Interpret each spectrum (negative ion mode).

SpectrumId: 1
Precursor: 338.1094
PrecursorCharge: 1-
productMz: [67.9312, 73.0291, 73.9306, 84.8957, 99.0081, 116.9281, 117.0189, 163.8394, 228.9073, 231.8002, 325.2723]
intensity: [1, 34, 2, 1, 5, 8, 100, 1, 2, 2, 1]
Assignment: Best ion formula, uncertain: C12H20NO10-. Eluted at 286 s. CE 35.
Peak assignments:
- m/z 117.0189 C4H5O4-
- m/z 99.0081 C4H3O3-
- m/z 73.0291 C3H5O2-

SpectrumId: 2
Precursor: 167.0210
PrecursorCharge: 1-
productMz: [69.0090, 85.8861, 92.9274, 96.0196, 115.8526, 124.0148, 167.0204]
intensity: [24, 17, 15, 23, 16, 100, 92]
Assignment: Likely formula C5H4N4O3 ([M-H]-, ion C5H3N4O3-). Likely class: Imidazopyrimidines. Eluted at 185 s. CE 35.
Candidates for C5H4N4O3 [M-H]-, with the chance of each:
- Uric acid, O=c1[nH]c(=O)c2[nH]c(O)nc2[nH]1 (0.46)
- not listed (0.54)
Peak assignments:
- m/z 167.0204 C5H3N4O3- (precursor)
- m/z 124.0148 C4H2N3O2- (loss of HNCO)
- m/z 96.0196 C3H2N3O- (loss of C2HNO2)
- m/z 69.0090 C2HN2O- (loss of C3H2N2O2)

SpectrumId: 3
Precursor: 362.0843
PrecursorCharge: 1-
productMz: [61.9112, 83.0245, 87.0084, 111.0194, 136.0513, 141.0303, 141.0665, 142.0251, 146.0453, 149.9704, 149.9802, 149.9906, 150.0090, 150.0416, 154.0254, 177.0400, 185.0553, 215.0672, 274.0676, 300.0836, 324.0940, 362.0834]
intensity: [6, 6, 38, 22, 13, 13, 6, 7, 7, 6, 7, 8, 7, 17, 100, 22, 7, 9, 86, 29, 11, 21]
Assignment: The ion is C12H16N3O10-. Eluted at 171 s. CE 35.
Peak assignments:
- m/z 362.0834 C12H16N3O10- (precursor)
- m/z 300.0836 C11H14N3O7- (loss of CH2O3)
- m/z 274.0676 C9H12N3O7- (loss of C3H4O3)
- m/z 215.0672 C8H11N2O5-
- m/z 185.0553 C7H9N2O4-
- m/z 177.0400 C6H9O6-
- m/z 154.0254 C5H4N3O3-
- m/z 146.0453 C5H8NO4-
- m/z 142.0251 C4H4N3O3-
- m/z 141.0665 C6H9N2O2-
- m/z 141.0303 C5H5N2O3-
- m/z 136.0513 C6H6N3O-
- m/z 111.0194 C4H3N2O2-
- m/z 87.0084 C3H3O3-
- m/z 83.0245 C3H3N2O-

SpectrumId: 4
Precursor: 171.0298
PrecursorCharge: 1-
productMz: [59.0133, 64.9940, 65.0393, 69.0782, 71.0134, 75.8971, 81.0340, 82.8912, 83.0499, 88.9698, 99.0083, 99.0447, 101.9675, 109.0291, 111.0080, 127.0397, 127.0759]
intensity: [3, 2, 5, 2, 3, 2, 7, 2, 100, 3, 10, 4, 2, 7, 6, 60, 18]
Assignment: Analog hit: Alpha-ketoglutaric acid | O=C(O)CCC(=O)C(=O)O | [M-H]- | delta +26.0157 | +C2H2. Ion C7H7O5-, neutral C7H8O5. The formula is firmer than the structure. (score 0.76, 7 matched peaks). Eluted at 172 s. CE 35.
Peak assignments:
- m/z 127.0397 C6H7O3- (loss of CO2)
- m/z 109.0291 C6H5O2- (loss of CH2O3)
- m/z 99.0447 C5H7O2- (loss of C2O3)
- m/z 99.0083 C4H3O3- (loss of C3H4O2)
- m/z 83.0499 C5H7O- (loss of C2O4)
- m/z 81.0340 C5H5O- (loss of C2H2O4)
- m/z 71.0134 C3H3O2-

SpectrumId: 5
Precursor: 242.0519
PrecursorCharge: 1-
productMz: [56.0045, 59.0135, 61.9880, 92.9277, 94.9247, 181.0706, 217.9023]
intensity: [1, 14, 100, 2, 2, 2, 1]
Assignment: The ion is C6H12NO9-. Eluted at 327 s. CE 35.
Peak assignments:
- m/z 59.0135 C2H3O2-

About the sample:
Organism: Vibrio cholerae
Acquired on: Thermo Fusion Orbitrap
Genotype: wild type
Material: bacterial cells
Strain: N16961 background
Method: hilic neg
Run details: sample source: Bacterial origin
Project: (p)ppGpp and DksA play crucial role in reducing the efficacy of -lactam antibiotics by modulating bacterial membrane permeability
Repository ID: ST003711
